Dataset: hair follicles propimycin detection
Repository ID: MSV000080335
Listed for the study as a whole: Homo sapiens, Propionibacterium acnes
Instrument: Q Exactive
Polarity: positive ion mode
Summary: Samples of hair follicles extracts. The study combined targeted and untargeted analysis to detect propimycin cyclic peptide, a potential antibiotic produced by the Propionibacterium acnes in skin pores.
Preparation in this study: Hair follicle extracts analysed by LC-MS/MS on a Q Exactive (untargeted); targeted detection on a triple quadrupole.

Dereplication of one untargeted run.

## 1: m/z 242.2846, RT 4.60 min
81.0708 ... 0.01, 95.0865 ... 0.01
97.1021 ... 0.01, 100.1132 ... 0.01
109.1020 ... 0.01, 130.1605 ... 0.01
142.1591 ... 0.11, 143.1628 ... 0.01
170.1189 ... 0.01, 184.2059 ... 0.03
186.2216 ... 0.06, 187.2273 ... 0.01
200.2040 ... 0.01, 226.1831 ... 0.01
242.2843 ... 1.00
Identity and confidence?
C16H36N, seen as [M]+; assigned to Tetrabutylammonium, CCCC[N+](CCCC)(CCCC)CCCC. Likely class: Organonitrogen compounds. Confidence 0.95.
Chance of each structure for C16H36N [M]+: Tetrabutylammonium, CCCC[N+](CCCC)(CCCC)CCCC, p=0.95; none of these, p=0.05
Peak formulas, by exact mass: m/z 242.2843 precursor; m/z 186.2216 C12H28N+ loss of C4H8; m/z 184.2059 C12H26N+ loss of C4H10; m/z 142.1591 C9H20N+ loss of C7H16; m/z 100.1132 C6H14N+ loss of C10H22; m/z 97.1021 C7H13+ loss of C9H23N

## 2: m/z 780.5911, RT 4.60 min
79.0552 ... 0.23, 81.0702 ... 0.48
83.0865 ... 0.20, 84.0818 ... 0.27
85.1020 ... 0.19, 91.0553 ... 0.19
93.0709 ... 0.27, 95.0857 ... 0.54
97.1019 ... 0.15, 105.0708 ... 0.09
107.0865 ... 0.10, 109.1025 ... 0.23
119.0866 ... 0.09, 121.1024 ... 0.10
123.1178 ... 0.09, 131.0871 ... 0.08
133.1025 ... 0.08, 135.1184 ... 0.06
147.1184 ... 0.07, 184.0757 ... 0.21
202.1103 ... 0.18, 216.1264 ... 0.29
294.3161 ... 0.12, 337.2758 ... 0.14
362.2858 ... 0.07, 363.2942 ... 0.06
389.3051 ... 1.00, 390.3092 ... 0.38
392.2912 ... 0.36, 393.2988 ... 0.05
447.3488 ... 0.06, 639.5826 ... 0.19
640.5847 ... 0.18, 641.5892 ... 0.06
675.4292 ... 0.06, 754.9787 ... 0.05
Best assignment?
The ion is C45H83NO7P+. Likely class: Glycerophospholipids. Confidence 0.95.
Peak formulas, by exact mass: m/z 639.5826 C40H80O3P+ loss of C5H3NO4; m/z 447.3488 C28H47O4+; m/z 393.2988 C24H41O4+; m/z 392.2912 C20H43NO4P+; m/z 389.3051 C25H41O3+; m/z 362.2858 C26H36N+; m/z 294.3161 C20H40N+; m/z 184.0757 C12H10NO+; m/z 123.1178 C9H15+; m/z 119.0866 C9H11+; m/z 107.0865 C8H11+; m/z 105.0708 C8H9+; m/z 97.1019 C7H13+; m/z 95.0857 C7H11+; m/z 93.0709 C7H9+; m/z 91.0553 C7H7+; m/z 85.1020 C6H13+; m/z 84.0818 C5H10N+; m/z 83.0865 C6H11+; m/z 81.0702 C6H9+; m/z 79.0552 C6H7+

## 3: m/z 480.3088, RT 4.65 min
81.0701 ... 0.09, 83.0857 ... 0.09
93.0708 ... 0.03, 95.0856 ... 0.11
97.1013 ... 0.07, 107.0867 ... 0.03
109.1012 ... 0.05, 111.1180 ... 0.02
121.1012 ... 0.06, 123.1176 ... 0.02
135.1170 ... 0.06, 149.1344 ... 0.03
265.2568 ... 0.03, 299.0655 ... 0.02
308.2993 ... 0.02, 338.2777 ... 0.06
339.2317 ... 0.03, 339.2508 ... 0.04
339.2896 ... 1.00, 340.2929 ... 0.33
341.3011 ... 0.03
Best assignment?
lysophosphatidylethanolamine; LPE 18:1; C23H46NO7P; [M+H]+. The chain is known only by its carbons and double bonds.
Peak formulas, by exact mass: m/z 339.2896 C21H39O3+ loss of C2H8NO4P; m/z 339.2508 C20H35O4+ loss of C3H12NO3P; m/z 135.1170 C10H15+; m/z 121.1012 C9H13+; m/z 109.1012 C8H13+; m/z 97.1013 C7H13+; m/z 95.0856 C7H11+; m/z 83.0857 C6H11+; m/z 81.0701 C6H9+

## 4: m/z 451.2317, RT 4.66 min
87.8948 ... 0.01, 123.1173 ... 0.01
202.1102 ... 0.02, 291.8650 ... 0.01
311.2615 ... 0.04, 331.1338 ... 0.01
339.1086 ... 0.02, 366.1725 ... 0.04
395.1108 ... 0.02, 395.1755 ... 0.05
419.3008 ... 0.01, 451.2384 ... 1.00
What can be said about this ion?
Not annotated.

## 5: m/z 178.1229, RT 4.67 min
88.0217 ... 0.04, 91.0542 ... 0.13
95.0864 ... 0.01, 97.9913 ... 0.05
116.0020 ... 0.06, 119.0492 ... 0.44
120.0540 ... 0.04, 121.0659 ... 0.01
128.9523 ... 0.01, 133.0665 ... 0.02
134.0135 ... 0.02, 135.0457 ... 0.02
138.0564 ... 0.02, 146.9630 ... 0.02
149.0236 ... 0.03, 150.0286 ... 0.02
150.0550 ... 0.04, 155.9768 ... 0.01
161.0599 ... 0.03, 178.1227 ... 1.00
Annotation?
The ion is C11H16NO+. Confidence 0.96.
Peak formulas, by exact mass: m/z 178.1227 precursor; m/z 119.0492 C8H7O+ loss of C3H9N; m/z 91.0542 C7H7+ loss of C4H9NO

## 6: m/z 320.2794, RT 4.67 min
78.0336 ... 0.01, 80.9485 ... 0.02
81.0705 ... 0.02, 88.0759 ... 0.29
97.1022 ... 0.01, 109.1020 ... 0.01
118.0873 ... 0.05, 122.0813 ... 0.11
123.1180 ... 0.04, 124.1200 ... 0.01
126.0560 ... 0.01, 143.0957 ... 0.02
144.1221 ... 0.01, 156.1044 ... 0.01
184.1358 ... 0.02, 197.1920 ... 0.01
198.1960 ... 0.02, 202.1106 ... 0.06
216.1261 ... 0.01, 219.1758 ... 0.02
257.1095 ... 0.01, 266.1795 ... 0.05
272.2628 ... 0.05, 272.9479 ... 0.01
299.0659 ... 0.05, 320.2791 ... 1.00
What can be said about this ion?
The ion is C17H38NO4+. Confidence 0.92.
Peak formulas, by exact mass: m/z 320.2791 precursor; m/z 123.1180 C9H15+ loss of C8H23NO4; m/z 122.0813 C4H12NO3+ loss of C13H26O; m/z 118.0873 C5H12NO2+; m/z 97.1022 C7H13+; m/z 88.0759 C4H10NO+; m/z 81.0705 C6H9+

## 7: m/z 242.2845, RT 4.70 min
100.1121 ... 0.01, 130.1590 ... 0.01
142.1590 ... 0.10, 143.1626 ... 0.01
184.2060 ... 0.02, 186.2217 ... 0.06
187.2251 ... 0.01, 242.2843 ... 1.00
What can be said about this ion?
[M]+ of Tetrabutylammonium (C16H36N); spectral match. CCCC[N+](CCCC)(CCCC)CCCC. Belongs to Organic nitrogen compounds > Organonitrogen compounds.
Peak formulas, by exact mass: m/z 242.2843 precursor; m/z 186.2217 C12H28N+ loss of C4H8; m/z 184.2060 C12H26N+ loss of C4H10; m/z 142.1590 C9H20N+ loss of C7H16; m/z 130.1590 C8H20N+ loss of C8H16; m/z 100.1121 C6H14N+ loss of C10H22

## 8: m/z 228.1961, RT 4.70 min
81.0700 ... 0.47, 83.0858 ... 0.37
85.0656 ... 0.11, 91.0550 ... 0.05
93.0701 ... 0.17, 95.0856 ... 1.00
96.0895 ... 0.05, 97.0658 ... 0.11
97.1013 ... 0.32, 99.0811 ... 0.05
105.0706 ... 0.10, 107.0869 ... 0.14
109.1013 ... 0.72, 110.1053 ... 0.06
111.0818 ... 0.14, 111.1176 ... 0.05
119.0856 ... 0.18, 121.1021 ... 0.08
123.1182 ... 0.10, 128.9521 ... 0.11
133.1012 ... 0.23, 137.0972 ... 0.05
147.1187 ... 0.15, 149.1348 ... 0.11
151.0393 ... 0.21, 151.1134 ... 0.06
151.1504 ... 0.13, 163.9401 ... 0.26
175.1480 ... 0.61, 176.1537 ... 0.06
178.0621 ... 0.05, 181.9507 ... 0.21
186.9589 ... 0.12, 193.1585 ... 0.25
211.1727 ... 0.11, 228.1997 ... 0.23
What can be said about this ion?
The ion is C13H26NO2+. Likely class: Fatty Acyls. Confidence 1.00.
Peak formulas, by exact mass: m/z 193.1585 C13H21O+ loss of H2O + NH3; m/z 175.1480 C13H19+ loss of 2 H2O + NH3; m/z 133.1012 C10H13+ loss of C3H13NO2; m/z 121.1021 C9H13+ loss of C4H13NO2; m/z 119.0856 C9H11+ loss of C4H15NO2; m/z 111.1176 C8H15+ loss of C5H11NO2; m/z 109.1013 C8H13+ loss of C5H13NO2; m/z 105.0706 C8H9+ loss of C5H17NO2; m/z 99.0811 C6H11O+ loss of C7H15NO; m/z 97.1013 C7H13+ loss of C6H13NO2; m/z 97.0658 C6H9O+ loss of C7H17NO; m/z 95.0856 C7H11+ loss of C6H15NO2; m/z 93.0701 C7H9+ loss of C6H17NO2; m/z 91.0550 C7H7+ loss of C6H19NO2; m/z 85.0656 C5H9O+ loss of C8H17NO; m/z 83.0858 C6H11+ loss of C7H15NO2; m/z 81.0700 C6H9+ loss of C7H17NO2

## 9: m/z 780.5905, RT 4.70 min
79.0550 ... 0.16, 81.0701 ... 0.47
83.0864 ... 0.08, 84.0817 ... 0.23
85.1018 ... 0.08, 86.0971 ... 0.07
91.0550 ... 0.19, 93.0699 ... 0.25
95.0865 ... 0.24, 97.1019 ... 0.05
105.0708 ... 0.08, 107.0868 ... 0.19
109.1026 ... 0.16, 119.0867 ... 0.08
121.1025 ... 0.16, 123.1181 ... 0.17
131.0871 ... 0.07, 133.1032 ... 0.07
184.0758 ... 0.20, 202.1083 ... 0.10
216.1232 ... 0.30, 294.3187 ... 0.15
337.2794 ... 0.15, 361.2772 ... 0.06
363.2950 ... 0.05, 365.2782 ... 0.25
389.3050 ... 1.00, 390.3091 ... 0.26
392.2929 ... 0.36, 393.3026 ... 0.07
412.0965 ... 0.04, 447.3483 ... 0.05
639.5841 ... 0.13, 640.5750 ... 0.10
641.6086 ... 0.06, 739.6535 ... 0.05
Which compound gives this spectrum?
The ion is C45H83NO7P+. Likely class: Glycerophospholipids. Confidence 1.00.
Peak formulas, by exact mass: m/z 640.5750 C39H79NO3P+ loss of C6H4O4; m/z 639.5841 C40H80O3P+ loss of C5H3NO4; m/z 447.3483 C28H47O4+; m/z 389.3050 C25H41O3+; m/z 216.1232 C10H18NO4+; m/z 202.1083 C9H16NO4+; m/z 184.0758 C12H10NO+; m/z 105.0708 C8H9+; m/z 97.1019 C7H13+; m/z 95.0865 C7H11+; m/z 93.0699 C7H9+; m/z 91.0550 C7H7+; m/z 86.0971 C5H12N+; m/z 85.1018 C6H13+; m/z 84.0817 C5H10N+; m/z 83.0864 C6H11+; m/z 81.0701 C6H9+; m/z 79.0550 C6H7+

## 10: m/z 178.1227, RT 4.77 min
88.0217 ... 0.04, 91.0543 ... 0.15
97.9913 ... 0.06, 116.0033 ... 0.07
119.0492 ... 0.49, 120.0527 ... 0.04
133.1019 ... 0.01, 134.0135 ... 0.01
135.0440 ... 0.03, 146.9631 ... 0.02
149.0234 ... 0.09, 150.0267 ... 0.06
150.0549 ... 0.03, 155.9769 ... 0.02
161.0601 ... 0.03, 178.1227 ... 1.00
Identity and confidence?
The ion is C11H16NO+. May be an in-source fragment. Confidence 1.00.
Peak formulas, by exact mass: m/z 178.1227 precursor; m/z 119.0492 C8H7O+ loss of C3H9N; m/z 91.0543 C7H7+ loss of C4H9NO

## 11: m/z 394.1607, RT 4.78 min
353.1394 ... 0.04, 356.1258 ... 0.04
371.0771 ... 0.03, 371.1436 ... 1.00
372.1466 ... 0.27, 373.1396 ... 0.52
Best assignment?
No confident match or formula.

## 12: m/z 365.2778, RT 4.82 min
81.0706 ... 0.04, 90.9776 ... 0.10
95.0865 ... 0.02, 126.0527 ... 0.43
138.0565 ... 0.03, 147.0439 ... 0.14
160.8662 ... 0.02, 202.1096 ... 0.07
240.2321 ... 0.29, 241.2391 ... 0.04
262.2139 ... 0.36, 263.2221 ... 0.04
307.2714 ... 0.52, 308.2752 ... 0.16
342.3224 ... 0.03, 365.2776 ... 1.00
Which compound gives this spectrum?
[M+Na]+ of C19H38N2O3: Lauramidopropyl betaine, CCCCCCCCCCCC(=O)NCCC[N+](C)(C)CC(=O)[O-], or an isomer much like it. Likely class: Carboxylic acids and derivatives. Confidence 0.91.
Chance of each structure for C19H38N2O3 [M+Na]+: Lauramidopropyl betaine, CCCCCCCCCCCC(=O)NCCC[N+](C)(C)CC(=O)[O-], p=0.91; none of these, p=0.09
Peak formulas, by exact mass: m/z 365.2776 precursor; m/z 307.2714 C17H36N2NaO+ loss of C2H2O2; m/z 262.2139 C15H29NNaO+ loss of C4H9NO2; m/z 240.2321 C15H30NO+ loss of C4H8NNaO2; m/z 126.0527 C4H9NNaO2+; m/z 81.0706 C6H9+

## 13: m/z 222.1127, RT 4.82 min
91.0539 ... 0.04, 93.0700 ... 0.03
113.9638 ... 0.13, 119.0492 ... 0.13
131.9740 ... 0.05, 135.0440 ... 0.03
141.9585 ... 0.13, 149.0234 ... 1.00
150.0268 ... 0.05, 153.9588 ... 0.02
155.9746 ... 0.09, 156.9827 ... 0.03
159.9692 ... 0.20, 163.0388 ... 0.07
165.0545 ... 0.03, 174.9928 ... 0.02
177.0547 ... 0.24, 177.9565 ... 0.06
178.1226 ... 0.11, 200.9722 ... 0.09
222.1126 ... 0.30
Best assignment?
The ion is C12H16NO3+. Confidence 1.00.
Chance of each structure for C12H16NO3 [M]+: C[N+](C)(C)CC(=O)c1ccc(C(=O)O)cc1 (in silico), p=0.10; [2-(1,3-benzodioxol-5-yl)-2-oxoethyl]-trimethylazanium, C[N+](C)(C)CC(=O)c1ccc2c(c1)OCO2, p=0.03; none of these, p=0.87
Peak formulas, by exact mass: m/z 222.1126 precursor; m/z 178.1226 C11H16NO+ loss of CO2; m/z 177.0547 C10H9O3+ loss of C2H7N; m/z 163.0388 C9H7O3+ loss of C3H9N; m/z 149.0234 C8H5O3+ loss of C4H11N; m/z 119.0492 C8H7O+ loss of C4H9NO2; m/z 91.0539 C7H7+ loss of C5H9NO3

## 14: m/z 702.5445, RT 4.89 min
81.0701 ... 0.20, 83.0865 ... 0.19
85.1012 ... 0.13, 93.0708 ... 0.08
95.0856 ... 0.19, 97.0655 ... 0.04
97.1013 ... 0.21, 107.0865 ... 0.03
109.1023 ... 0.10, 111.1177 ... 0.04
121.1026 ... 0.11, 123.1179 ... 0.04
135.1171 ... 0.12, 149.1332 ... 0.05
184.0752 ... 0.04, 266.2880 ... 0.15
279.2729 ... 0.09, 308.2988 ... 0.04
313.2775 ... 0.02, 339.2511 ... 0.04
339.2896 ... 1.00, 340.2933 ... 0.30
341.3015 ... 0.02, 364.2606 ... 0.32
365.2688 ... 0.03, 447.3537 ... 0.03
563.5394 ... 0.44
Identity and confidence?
The ion is C39H77NO7P+. Likely class: Glycerophospholipids. Confidence 1.00.
Peak formulas, by exact mass: m/z 563.5394 C37H71O3+ loss of C2H6NO4P; m/z 364.2606 C18H39NO4P+; m/z 339.2896 C21H39O3+; m/z 339.2511 C20H35O4+; m/z 149.1332 C11H17+; m/z 135.1171 C10H15+; m/z 109.1023 C8H13+; m/z 97.1013 C7H13+; m/z 95.0856 C7H11+; m/z 93.0708 C7H9+; m/z 85.1012 C6H13+; m/z 83.0865 C6H11+; m/z 81.0701 C6H9+

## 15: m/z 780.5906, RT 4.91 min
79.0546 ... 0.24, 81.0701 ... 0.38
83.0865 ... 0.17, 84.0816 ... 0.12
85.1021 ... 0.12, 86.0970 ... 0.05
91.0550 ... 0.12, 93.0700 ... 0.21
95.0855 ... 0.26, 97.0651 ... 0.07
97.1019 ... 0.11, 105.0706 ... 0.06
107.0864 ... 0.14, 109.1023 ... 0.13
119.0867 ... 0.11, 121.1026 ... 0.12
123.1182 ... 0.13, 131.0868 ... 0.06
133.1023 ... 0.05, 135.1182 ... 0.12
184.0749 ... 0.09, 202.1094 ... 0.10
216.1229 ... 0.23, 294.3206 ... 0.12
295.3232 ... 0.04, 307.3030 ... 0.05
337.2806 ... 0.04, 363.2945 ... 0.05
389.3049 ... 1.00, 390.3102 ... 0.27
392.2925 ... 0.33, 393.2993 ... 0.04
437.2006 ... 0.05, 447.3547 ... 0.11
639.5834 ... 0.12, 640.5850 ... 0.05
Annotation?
The ion is C45H83NO7P+. Likely class: Glycerophospholipids. Confidence 0.99.
Peak formulas, by exact mass: m/z 639.5834 C40H80O3P+ loss of C5H3NO4; m/z 389.3049 C25H41O3+; m/z 216.1229 C10H18NO4+; m/z 184.0749 C12H10NO+; m/z 133.1023 C10H13+; m/z 109.1023 C8H13+; m/z 107.0864 C8H11+; m/z 105.0706 C8H9+; m/z 97.1019 C7H13+; m/z 97.0651 C6H9O+; m/z 95.0855 C7H11+; m/z 93.0700 C7H9+; m/z 91.0550 C7H7+; m/z 86.0970 C5H12N+; m/z 85.1021 C6H13+; m/z 84.0816 C5H10N+; m/z 83.0865 C6H11+; m/z 81.0701 C6H9+; m/z 79.0546 C6H7+

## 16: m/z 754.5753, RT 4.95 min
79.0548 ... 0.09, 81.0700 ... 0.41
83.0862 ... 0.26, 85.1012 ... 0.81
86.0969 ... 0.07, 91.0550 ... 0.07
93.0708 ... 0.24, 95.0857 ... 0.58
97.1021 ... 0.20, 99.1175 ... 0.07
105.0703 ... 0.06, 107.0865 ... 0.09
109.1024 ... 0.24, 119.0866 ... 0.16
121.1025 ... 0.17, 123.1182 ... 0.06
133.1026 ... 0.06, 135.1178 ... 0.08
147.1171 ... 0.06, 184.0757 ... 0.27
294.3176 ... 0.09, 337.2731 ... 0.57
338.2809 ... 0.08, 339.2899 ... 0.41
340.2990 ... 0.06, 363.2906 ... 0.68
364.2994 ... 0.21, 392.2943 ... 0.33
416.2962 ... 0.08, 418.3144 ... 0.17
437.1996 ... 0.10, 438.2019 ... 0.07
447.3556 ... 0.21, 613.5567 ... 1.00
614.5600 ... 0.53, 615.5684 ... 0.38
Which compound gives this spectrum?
The ion is C43H81NO7P+. Likely class: Glycerophospholipids. Confidence 0.98.
Peak formulas, by exact mass: m/z 615.5684 C41H75O3+ loss of C2H6NO4P; m/z 614.5600 C37H77NO3P+ loss of C6H4O4; m/z 613.5567 C41H73O3+ loss of C2H8NO4P; m/z 363.2906 C23H39O3+; m/z 340.2990 C24H38N+; m/z 339.2899 C21H39O3+; m/z 338.2809 C17H41NO3P+; m/z 337.2731 C21H37O3+; m/z 294.3176 C20H40N+; m/z 184.0757 C12H10NO+; m/z 147.1171 C11H15+; m/z 135.1178 C10H15+; m/z 119.0866 C9H11+; m/z 107.0865 C8H11+; m/z 105.0703 C8H9+; m/z 99.1175 C7H15+; m/z 97.1021 C7H13+; m/z 95.0857 C7H11+; m/z 93.0708 C7H9+; m/z 91.0550 C7H7+; m/z 86.0969 C5H12N+; m/z 85.1012 C6H13+; m/z 83.0862 C6H11+; m/z 81.0700 C6H9+; m/z 79.0548 C6H7+

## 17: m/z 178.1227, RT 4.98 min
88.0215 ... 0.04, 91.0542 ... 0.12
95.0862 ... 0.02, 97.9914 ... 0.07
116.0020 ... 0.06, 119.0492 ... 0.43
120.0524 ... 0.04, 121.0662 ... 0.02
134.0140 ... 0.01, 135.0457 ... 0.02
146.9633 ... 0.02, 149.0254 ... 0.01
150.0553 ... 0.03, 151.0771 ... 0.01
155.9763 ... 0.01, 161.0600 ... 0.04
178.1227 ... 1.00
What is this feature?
The ion is C11H16NO+. Confidence 0.96.
Peak formulas, by exact mass: m/z 178.1227 precursor; m/z 119.0492 C8H7O+ loss of C3H9N; m/z 91.0542 C7H7+ loss of C4H9NO

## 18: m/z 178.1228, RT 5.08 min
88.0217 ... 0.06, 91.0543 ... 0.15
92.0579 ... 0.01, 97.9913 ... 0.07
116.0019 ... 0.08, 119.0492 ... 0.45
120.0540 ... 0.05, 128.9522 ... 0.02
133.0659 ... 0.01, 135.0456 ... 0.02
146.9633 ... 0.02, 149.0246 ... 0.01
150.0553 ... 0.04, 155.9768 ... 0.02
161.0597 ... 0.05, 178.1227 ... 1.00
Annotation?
The ion is C11H16NO+. Confidence 0.96.
Peak formulas, by exact mass: m/z 178.1227 precursor; m/z 119.0492 C8H7O+ loss of C3H9N; m/z 91.0543 C7H7+ loss of C4H9NO
